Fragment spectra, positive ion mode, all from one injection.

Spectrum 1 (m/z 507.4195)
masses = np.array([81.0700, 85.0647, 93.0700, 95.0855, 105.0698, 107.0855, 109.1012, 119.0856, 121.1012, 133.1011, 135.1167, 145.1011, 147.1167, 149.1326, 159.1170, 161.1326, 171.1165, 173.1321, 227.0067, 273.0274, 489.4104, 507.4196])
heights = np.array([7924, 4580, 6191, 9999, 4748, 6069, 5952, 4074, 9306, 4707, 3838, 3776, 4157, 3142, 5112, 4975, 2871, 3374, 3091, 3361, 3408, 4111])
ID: Level 4: C35H55O2+. It comes off at 11.3 min.
Fragment ions: m/z 81.0700 C6H9+ | m/z 85.0647 C5H9O+ | m/z 93.0700 C7H9+ | m/z 95.0855 C7H11+ | m/z 105.0698 C8H9+ | m/z 107.0855 C8H11+ | m/z 109.1012 C8H13+ | m/z 119.0856 C9H11+ | m/z 121.1012 C9H13+ | m/z 133.1011 C10H13+ | m/z 135.1167 C10H15+ | m/z 145.1011 C11H13+ | m/z 147.1167 C11H15+ | m/z 149.1326 C11H17+ | m/z 159.1170 C12H15+ | m/z 161.1326 C12H17+ | m/z 171.1165 C13H15+ | m/z 173.1321 C13H17+ | m/z 489.4104 C35H53O+ loss of H2O | m/z 507.4196 C35H55O2+ precursor

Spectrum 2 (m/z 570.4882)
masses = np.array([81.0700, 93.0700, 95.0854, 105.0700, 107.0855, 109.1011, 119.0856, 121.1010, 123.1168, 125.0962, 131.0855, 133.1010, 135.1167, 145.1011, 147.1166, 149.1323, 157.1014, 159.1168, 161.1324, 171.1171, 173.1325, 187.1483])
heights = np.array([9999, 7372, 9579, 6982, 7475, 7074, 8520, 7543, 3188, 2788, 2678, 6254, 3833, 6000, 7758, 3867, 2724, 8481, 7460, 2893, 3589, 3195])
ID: Level 4: C37H64NO3+. It comes off at 11.3 min.
Fragment ions: m/z 81.0700 C6H9+ | m/z 93.0700 C7H9+ | m/z 95.0854 C7H11+ | m/z 105.0700 C8H9+ | m/z 107.0855 C8H11+ | m/z 109.1011 C8H13+ | m/z 119.0856 C9H11+ | m/z 121.1010 C9H13+ | m/z 123.1168 C9H15+ | m/z 125.0962 C8H13O+ | m/z 131.0855 C10H11+ | m/z 133.1010 C10H13+ | m/z 135.1167 C10H15+ | m/z 145.1011 C11H13+ | m/z 147.1166 C11H15+ | m/z 149.1323 C11H17+ | m/z 157.1014 C12H13+ | m/z 159.1168 C12H15+ | m/z 161.1324 C12H17+ | m/z 171.1171 C13H15+ | m/z 173.1325 C13H17+ | m/z 187.1483 C14H19+

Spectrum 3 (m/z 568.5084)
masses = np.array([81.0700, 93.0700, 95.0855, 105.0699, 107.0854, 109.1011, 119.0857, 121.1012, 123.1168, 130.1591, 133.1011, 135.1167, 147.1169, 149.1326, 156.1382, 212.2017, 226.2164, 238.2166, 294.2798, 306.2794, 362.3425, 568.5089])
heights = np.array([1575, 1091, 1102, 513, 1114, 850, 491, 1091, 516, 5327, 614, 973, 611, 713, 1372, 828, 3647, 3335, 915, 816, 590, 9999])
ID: Ion formula probably C38H66NO2+. It comes off at 11.3 min.
Fragment ions: m/z 81.0700 C6H9+ | m/z 93.0700 C7H9+ | m/z 95.0855 C7H11+ | m/z 105.0699 C8H9+ | m/z 107.0854 C8H11+ | m/z 109.1011 C8H13+ | m/z 119.0857 C9H11+ | m/z 121.1012 C9H13+ | m/z 123.1168 C9H15+ | m/z 130.1591 C8H20N+ | m/z 133.1011 C10H13+ | m/z 135.1167 C10H15+ | m/z 147.1169 C11H15+ | m/z 149.1326 C11H17+ | m/z 156.1382 C9H18NO+ | m/z 212.2017 C13H26NO+ | m/z 226.2164 C14H28NO+ | m/z 238.2166 C15H28NO+ | m/z 294.2798 C19H36NO+ | m/z 306.2794 C20H36NO+ | m/z 362.3425 C24H44NO+ | m/z 568.5089 C38H66NO2+ precursor

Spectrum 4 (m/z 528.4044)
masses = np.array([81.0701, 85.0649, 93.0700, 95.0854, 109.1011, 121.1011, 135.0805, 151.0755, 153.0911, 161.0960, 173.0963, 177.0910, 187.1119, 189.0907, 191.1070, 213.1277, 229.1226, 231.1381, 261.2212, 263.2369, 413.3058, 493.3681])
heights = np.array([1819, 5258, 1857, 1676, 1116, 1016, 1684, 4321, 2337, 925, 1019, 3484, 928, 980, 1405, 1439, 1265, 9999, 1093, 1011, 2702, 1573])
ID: The ion is C33H54NO4+. It comes off at 11.3 min.
Fragment ions: m/z 81.0701 C6H9+ | m/z 85.0649 C5H9O+ | m/z 93.0700 C7H9+ | m/z 95.0854 C7H11+ | m/z 109.1011 C8H13+ | m/z 121.1011 C9H13+ | m/z 135.0805 C9H11O+ | m/z 151.0755 C9H11O2+ | m/z 153.0911 C9H13O2+ | m/z 161.0960 C11H13O+ | m/z 173.0963 C12H13O+ | m/z 177.0910 C11H13O2+ | m/z 187.1119 C13H15O+ | m/z 189.0907 C12H13O2+ | m/z 191.1070 C12H15O2+ | m/z 213.1277 C15H17O+ | m/z 229.1226 C15H17O2+ | m/z 231.1381 C15H19O2+ | m/z 261.2212 C18H29O+ | m/z 263.2369 C18H31O+ | m/z 413.3058 C27H41O3+ loss of C6H13NO | m/z 493.3681 C33H49O3+ loss of H2O + NH3

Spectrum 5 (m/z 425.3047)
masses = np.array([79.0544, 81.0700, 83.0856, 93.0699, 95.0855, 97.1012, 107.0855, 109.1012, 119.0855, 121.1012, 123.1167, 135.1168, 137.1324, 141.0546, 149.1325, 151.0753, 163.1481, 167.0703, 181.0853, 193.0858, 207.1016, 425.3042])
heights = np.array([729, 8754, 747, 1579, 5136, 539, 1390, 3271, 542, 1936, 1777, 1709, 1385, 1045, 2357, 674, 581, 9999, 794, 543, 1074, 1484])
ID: The ion is C28H41O3+. It comes off at 11.4 min.
Fragment ions: m/z 79.0544 C6H7+ | m/z 81.0700 C6H9+ | m/z 83.0856 C6H11+ | m/z 93.0699 C7H9+ | m/z 95.0855 C7H11+ | m/z 97.1012 C7H13+ | m/z 107.0855 C8H11+ | m/z 109.1012 C8H13+ | m/z 119.0855 C9H11+ | m/z 121.1012 C9H13+ | m/z 123.1167 C9H15+ | m/z 135.1168 C10H15+ | m/z 137.1324 C10H17+ | m/z 141.0546 C7H9O3+ | m/z 149.1325 C11H17+ | m/z 151.0753 C9H11O2+ | m/z 163.1481 C12H19+ | m/z 167.0703 C9H11O3+ | m/z 181.0853 C10H13O3+ | m/z 193.0858 C11H13O3+ | m/z 207.1016 C12H15O3+ | m/z 425.3042 C28H41O3+ precursor
Structure candidates for C28H40O3 [M+H]+, most likely first: COC1=CC(=O)C(C)=C(CC=C(C)CCC=C(C)CCC=C(C)CCC=C(C)C)C1=O: 0.26 | not listed: 0.74

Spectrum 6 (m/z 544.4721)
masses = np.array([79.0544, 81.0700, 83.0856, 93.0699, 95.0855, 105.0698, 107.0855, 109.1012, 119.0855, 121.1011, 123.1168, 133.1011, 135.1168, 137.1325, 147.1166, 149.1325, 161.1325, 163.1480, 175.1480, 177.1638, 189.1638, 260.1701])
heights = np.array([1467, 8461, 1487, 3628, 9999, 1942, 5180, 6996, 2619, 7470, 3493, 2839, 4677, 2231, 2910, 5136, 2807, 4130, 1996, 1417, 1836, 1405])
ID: The ion is C35H62NO3+. It comes off at 11.4 min.
Fragment ions: m/z 79.0544 C6H7+ | m/z 81.0700 C6H9+ | m/z 83.0856 C6H11+ | m/z 93.0699 C7H9+ | m/z 95.0855 C7H11+ | m/z 105.0698 C8H9+ | m/z 107.0855 C8H11+ | m/z 109.1012 C8H13+ | m/z 119.0855 C9H11+ | m/z 121.1011 C9H13+ | m/z 123.1168 C9H15+ | m/z 133.1011 C10H13+ | m/z 135.1168 C10H15+ | m/z 137.1325 C10H17+ | m/z 147.1166 C11H15+ | m/z 149.1325 C11H17+ | m/z 161.1325 C12H17+ | m/z 163.1480 C12H19+ | m/z 175.1480 C13H19+ | m/z 177.1638 C13H21+ | m/z 189.1638 C14H21+

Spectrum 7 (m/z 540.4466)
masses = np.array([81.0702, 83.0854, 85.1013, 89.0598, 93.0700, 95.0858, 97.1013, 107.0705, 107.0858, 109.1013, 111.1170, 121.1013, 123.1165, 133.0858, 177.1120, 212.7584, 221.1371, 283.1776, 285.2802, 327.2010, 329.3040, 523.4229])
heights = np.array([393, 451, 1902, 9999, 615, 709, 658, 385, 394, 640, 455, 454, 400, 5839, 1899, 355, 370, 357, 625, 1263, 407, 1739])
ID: Ion C28H62NO8+, likely [M+NH4]+ of C28H58O8; structure open. It comes off at 11.4 min.
Fragment ions: m/z 83.0854 C6H11+ | m/z 85.1013 C6H13+ | m/z 93.0700 C7H9+ | m/z 95.0858 C7H11+ | m/z 97.1013 C7H13+ | m/z 109.1013 C8H13+ | m/z 111.1170 C8H15+ | m/z 121.1013 C9H13+ | m/z 123.1165 C9H15+ | m/z 327.2010 C14H31O8+
Structure candidates for C28H58O8 [M+NH4]+, most likely first: CCCCCCCCCCCCCCOCCOCCOCCOCCOCCOCCOCCO: 0.52 | not listed: 0.48

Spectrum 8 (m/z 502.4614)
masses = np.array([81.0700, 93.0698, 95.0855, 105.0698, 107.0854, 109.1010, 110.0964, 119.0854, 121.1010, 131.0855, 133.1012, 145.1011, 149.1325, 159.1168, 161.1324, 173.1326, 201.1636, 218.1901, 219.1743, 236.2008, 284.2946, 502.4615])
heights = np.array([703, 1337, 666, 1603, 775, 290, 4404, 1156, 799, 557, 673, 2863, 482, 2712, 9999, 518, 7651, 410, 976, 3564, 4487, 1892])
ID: Ion formula probably C33H60NO2+. It comes off at 11.4 min.
Fragment ions: m/z 81.0700 C6H9+ | m/z 93.0698 C7H9+ | m/z 95.0855 C7H11+ | m/z 105.0698 C8H9+ | m/z 107.0854 C8H11+ | m/z 110.0964 C7H12N+ | m/z 119.0854 C9H11+ | m/z 121.1010 C9H13+ | m/z 131.0855 C10H11+ | m/z 133.1012 C10H13+ | m/z 145.1011 C11H13+ | m/z 149.1325 C11H17+ | m/z 159.1168 C12H15+ | m/z 161.1324 C12H17+ | m/z 173.1326 C13H17+ | m/z 201.1636 C15H21+ | m/z 218.1901 C15H24N+ | m/z 219.1743 C15H23O+ | m/z 236.2008 C15H26NO+ | m/z 284.2946 C18H38NO+ | m/z 502.4615 C33H60NO2+ precursor

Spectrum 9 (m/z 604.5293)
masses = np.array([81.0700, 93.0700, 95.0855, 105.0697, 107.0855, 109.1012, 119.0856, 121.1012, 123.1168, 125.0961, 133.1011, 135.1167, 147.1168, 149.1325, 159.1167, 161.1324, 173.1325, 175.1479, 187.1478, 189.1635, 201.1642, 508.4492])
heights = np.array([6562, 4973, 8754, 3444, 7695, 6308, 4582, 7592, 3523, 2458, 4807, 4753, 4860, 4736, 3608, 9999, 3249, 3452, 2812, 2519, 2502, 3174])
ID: The ion is C38H70NO4+. Likely class: Fatty Acyls. It comes off at 11.4 min.
Fragment ions: m/z 81.0700 C6H9+ | m/z 93.0700 C7H9+ | m/z 95.0855 C7H11+ | m/z 105.0697 C8H9+ | m/z 107.0855 C8H11+ | m/z 109.1012 C8H13+ | m/z 119.0856 C9H11+ | m/z 121.1012 C9H13+ | m/z 123.1168 C9H15+ | m/z 125.0961 C8H13O+ | m/z 133.1011 C10H13+ | m/z 135.1167 C10H15+ | m/z 147.1168 C11H15+ | m/z 149.1325 C11H17+ | m/z 159.1167 C12H15+ | m/z 161.1324 C12H17+ | m/z 173.1325 C13H17+ | m/z 175.1479 C13H19+ | m/z 187.1478 C14H19+ | m/z 189.1635 C14H21+ | m/z 201.1642 C15H21+

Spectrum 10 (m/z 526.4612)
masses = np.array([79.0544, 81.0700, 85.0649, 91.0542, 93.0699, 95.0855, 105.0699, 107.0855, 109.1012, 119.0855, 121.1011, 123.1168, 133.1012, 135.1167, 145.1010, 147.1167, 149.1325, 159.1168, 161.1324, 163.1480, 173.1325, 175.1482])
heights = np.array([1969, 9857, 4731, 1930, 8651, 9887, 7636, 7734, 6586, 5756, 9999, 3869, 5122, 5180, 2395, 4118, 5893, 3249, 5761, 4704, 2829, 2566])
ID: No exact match. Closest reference: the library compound, CC(C)CCCC(C)C1CCC2C3CC=C4CC(NC(C)C(=O)O)CCC4(C)C3CCC12C ([M+H]+ 458.3993), shifted by +68.0626 (+C5H8). That gives C35H59NO2 ([M+H]+). The scaffold is a hypothesis. It comes off at 11.4 min.
Fragment ions: m/z 79.0544 C6H7+ | m/z 81.0700 C6H9+ | m/z 91.0542 C7H7+ | m/z 93.0699 C7H9+ | m/z 95.0855 C7H11+ | m/z 105.0699 C8H9+ | m/z 107.0855 C8H11+ | m/z 109.1012 C8H13+ | m/z 119.0855 C9H11+ | m/z 121.1011 C9H13+ | m/z 123.1168 C9H15+ | m/z 133.1012 C10H13+ | m/z 135.1167 C10H15+ | m/z 145.1010 C11H13+ | m/z 147.1167 C11H15+ | m/z 149.1325 C11H17+ | m/z 159.1168 C12H15+ | m/z 161.1324 C12H17+ | m/z 163.1480 C12H19+ | m/z 173.1325 C13H17+ | m/z 175.1482 C13H19+

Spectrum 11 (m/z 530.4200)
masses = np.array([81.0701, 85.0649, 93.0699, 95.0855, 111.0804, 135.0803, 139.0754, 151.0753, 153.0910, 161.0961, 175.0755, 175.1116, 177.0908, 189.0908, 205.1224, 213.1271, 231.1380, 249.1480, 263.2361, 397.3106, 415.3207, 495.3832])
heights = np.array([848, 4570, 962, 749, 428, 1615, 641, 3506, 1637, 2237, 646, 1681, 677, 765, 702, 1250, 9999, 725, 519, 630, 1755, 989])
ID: The ion is C33H56NO4+. It comes off at 11.5 min.
Fragment ions: m/z 81.0701 C6H9+ | m/z 85.0649 C5H9O+ | m/z 93.0699 C7H9+ | m/z 95.0855 C7H11+ | m/z 111.0804 C7H11O+ | m/z 135.0803 C9H11O+ | m/z 139.0754 C8H11O2+ | m/z 151.0753 C9H11O2+ | m/z 153.0910 C9H13O2+ | m/z 161.0961 C11H13O+ | m/z 175.0755 C11H11O2+ | m/z 175.1116 C12H15O+ | m/z 177.0908 C11H13O2+ | m/z 189.0908 C12H13O2+ | m/z 205.1224 C13H17O2+ | m/z 213.1271 C15H17O+ | m/z 231.1380 C15H19O2+ | m/z 249.1480 C15H21O3+ | m/z 263.2361 C18H31O+ | m/z 397.3106 C27H41O2+ loss of C6H15NO2 | m/z 415.3207 C27H43O3+ loss of C6H13NO | m/z 495.3832 C33H51O3+ loss of H2O + NH3

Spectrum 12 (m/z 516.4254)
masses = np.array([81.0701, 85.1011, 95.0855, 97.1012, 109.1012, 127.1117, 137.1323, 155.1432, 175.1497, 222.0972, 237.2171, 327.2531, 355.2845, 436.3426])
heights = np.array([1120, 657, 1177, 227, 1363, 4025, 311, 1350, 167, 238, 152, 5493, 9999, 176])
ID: Ion C29H58NO6+, likely [M+NH4]+ of C29H54O6; structure open. Likely class: Glycerolipids. It comes off at 11.5 min.
Fragment ions: m/z 81.0701 C6H9+ | m/z 85.1011 C6H13+ | m/z 95.0855 C7H11+ | m/z 109.1012 C8H13+ | m/z 127.1117 C8H15O+ | m/z 155.1432 C10H19O+ | m/z 327.2531 C19H35O4+ loss of C10H23NO2 | m/z 355.2845 C21H39O4+ loss of C8H19NO2

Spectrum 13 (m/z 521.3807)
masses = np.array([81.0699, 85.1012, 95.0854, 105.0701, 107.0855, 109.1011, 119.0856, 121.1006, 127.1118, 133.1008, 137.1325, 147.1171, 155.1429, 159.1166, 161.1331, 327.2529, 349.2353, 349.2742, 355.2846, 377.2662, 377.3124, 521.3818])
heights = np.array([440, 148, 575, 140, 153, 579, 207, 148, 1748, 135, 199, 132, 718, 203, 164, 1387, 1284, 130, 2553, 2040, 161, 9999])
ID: Ion C29H54NaO6+, likely [M+Na]+ of C29H54O6; structure open. It comes off at 11.5 min.
Fragment ions: m/z 81.0699 C6H9+ | m/z 85.1012 C6H13+ | m/z 95.0854 C7H11+ | m/z 105.0701 C8H9+ | m/z 107.0855 C8H11+ | m/z 109.1011 C8H13+ | m/z 119.0856 C9H11+ | m/z 121.1006 C9H13+ | m/z 127.1118 C8H15O+ | m/z 133.1008 C10H13+ | m/z 137.1325 C10H17+ | m/z 147.1171 C11H15+ | m/z 155.1429 C10H19O+ | m/z 159.1166 C12H15+ | m/z 161.1331 C12H17+ | m/z 327.2529 C19H35O4+ loss of C10H19NaO2 | m/z 349.2353 C19H34NaO4+ loss of C10H20O2 | m/z 349.2742 C22H37O3+ loss of C7H17NaO3 | m/z 355.2846 C21H39O4+ loss of C8H15NaO2 | m/z 377.2662 C21H38NaO4+ loss of C8H16O2 | m/z 521.3818 C29H54NaO6+ precursor

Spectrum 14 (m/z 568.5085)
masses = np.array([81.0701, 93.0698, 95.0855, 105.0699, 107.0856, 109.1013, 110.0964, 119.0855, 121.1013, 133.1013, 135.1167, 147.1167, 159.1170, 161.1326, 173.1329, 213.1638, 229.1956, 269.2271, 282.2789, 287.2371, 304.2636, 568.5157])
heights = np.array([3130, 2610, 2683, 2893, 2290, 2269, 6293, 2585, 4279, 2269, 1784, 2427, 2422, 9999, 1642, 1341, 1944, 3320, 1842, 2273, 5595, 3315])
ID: Ion formula probably C38H66NO2+. It comes off at 11.7 min.
Fragment ions: m/z 81.0701 C6H9+ | m/z 93.0698 C7H9+ | m/z 95.0855 C7H11+ | m/z 105.0699 C8H9+ | m/z 107.0856 C8H11+ | m/z 109.1013 C8H13+ | m/z 119.0855 C9H11+ | m/z 121.1013 C9H13+ | m/z 133.1013 C10H13+ | m/z 135.1167 C10H15+ | m/z 147.1167 C11H15+ | m/z 159.1170 C12H15+ | m/z 161.1326 C12H17+ | m/z 173.1329 C13H17+ | m/z 213.1638 C16H21+ | m/z 229.1956 C17H25+ | m/z 269.2271 C20H29+ | m/z 282.2789 C18H36NO+ | m/z 287.2371 C20H31O+ | m/z 304.2636 C20H34NO+

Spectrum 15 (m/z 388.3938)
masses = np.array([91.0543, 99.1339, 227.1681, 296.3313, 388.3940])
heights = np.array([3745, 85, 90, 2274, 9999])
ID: The ion is C27H50N+. Likely class: Benzene and substituted derivatives. It comes off at 11.8 min.
Fragment ions: m/z 91.0543 C7H7+ | m/z 296.3313 C20H42N+ loss of C7H8 | m/z 388.3940 C27H50N+ precursor

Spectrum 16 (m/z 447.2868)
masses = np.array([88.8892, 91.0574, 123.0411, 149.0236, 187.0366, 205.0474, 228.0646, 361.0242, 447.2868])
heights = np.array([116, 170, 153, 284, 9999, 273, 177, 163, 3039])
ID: The ion is C28H40NaO3+. Likely class: Prenol lipids. This ion alone may not settle the call. It comes off at 11.9 min.
Fragment ions: m/z 187.0366 C9H8NaO3+ | m/z 447.2868 C28H40NaO3+ precursor

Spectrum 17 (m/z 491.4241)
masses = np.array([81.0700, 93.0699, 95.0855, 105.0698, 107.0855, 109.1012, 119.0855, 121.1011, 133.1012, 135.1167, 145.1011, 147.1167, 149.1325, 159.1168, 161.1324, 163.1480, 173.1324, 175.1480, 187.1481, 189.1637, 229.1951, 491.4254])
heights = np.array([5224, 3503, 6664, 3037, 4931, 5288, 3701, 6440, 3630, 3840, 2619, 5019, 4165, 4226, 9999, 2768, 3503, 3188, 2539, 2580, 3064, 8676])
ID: Ion formula probably C35H55O+. This ion alone may not settle the call. It comes off at 11.9 min.
Fragment ions: m/z 81.0700 C6H9+ | m/z 93.0699 C7H9+ | m/z 95.0855 C7H11+ | m/z 105.0698 C8H9+ | m/z 107.0855 C8H11+ | m/z 109.1012 C8H13+ | m/z 119.0855 C9H11+ | m/z 121.1011 C9H13+ | m/z 133.1012 C10H13+ | m/z 135.1167 C10H15+ | m/z 145.1011 C11H13+ | m/z 147.1167 C11H15+ | m/z 149.1325 C11H17+ | m/z 159.1168 C12H15+ | m/z 161.1324 C12H17+ | m/z 163.1480 C12H19+ | m/z 173.1324 C13H17+ | m/z 175.1480 C13H19+ | m/z 187.1481 C14H19+ | m/z 189.1637 C14H21+ | m/z 229.1951 C17H25+ | m/z 491.4254 C35H55O+ precursor

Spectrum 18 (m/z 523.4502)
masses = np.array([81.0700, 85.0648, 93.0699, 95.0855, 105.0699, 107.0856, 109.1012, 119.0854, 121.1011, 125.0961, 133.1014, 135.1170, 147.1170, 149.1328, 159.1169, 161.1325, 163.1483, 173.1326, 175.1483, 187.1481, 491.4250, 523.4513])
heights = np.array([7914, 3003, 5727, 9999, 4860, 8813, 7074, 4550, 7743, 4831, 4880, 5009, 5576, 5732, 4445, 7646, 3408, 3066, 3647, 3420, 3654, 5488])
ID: Formula only (level 4): ion C36H59O2+; adduct uncertain. It comes off at 12.0 min.
Fragment ions: m/z 81.0700 C6H9+ | m/z 85.0648 C5H9O+ | m/z 93.0699 C7H9+ | m/z 95.0855 C7H11+ | m/z 105.0699 C8H9+ | m/z 107.0856 C8H11+ | m/z 109.1012 C8H13+ | m/z 119.0854 C9H11+ | m/z 121.1011 C9H13+ | m/z 125.0961 C8H13O+ | m/z 133.1014 C10H13+ | m/z 135.1170 C10H15+ | m/z 147.1170 C11H15+ | m/z 149.1328 C11H17+ | m/z 159.1169 C12H15+ | m/z 161.1325 C12H17+ | m/z 163.1483 C12H19+ | m/z 173.1326 C13H17+ | m/z 175.1483 C13H19+ | m/z 187.1481 C14H19+ | m/z 491.4250 C35H55O+ loss of CH4O | m/z 523.4513 C36H59O2+ precursor

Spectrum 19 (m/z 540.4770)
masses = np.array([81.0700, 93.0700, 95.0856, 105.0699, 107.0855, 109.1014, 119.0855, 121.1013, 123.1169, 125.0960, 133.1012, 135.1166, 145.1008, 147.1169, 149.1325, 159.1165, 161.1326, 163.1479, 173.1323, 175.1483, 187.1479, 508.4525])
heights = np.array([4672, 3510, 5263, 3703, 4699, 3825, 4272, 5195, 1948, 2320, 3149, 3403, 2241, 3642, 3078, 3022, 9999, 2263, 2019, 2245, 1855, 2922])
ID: Ion formula probably C36H62NO2+. It comes off at 12.0 min.
Fragment ions: m/z 81.0700 C6H9+ | m/z 93.0700 C7H9+ | m/z 95.0856 C7H11+ | m/z 105.0699 C8H9+ | m/z 107.0855 C8H11+ | m/z 109.1014 C8H13+ | m/z 119.0855 C9H11+ | m/z 121.1013 C9H13+ | m/z 123.1169 C9H15+ | m/z 125.0960 C8H13O+ | m/z 133.1012 C10H13+ | m/z 135.1166 C10H15+ | m/z 145.1008 C11H13+ | m/z 147.1169 C11H15+ | m/z 149.1325 C11H17+ | m/z 159.1165 C12H15+ | m/z 161.1326 C12H17+ | m/z 163.1479 C12H19+ | m/z 173.1323 C13H17+ | m/z 175.1483 C13H19+ | m/z 187.1479 C14H19+ | m/z 508.4525 C35H58NO+ loss of CH4O

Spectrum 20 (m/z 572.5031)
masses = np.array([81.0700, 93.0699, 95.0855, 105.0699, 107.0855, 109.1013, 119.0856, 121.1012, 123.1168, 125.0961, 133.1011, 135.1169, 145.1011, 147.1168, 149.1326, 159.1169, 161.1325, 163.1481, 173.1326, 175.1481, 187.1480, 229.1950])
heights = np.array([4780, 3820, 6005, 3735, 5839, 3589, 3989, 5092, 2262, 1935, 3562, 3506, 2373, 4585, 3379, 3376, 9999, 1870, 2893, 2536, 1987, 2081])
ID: The ion is best explained as C37H66NO3+. It comes off at 12.0 min.
Fragment ions: m/z 81.0700 C6H9+ | m/z 93.0699 C7H9+ | m/z 95.0855 C7H11+ | m/z 105.0699 C8H9+ | m/z 107.0855 C8H11+ | m/z 109.1013 C8H13+ | m/z 119.0856 C9H11+ | m/z 121.1012 C9H13+ | m/z 123.1168 C9H15+ | m/z 125.0961 C8H13O+ | m/z 133.1011 C10H13+ | m/z 135.1169 C10H15+ | m/z 145.1011 C11H13+ | m/z 147.1168 C11H15+ | m/z 149.1326 C11H17+ | m/z 159.1169 C12H15+ | m/z 161.1325 C12H17+ | m/z 163.1481 C12H19+ | m/z 173.1326 C13H17+ | m/z 175.1481 C13H19+ | m/z 187.1480 C14H19+ | m/z 229.1950 C17H25+

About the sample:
Source given for the study: environmental samples
Acquired on: Q Exactive
Run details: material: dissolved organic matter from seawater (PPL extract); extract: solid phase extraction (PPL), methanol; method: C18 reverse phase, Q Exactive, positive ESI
Project: Lab ETNP 2017 and 2018
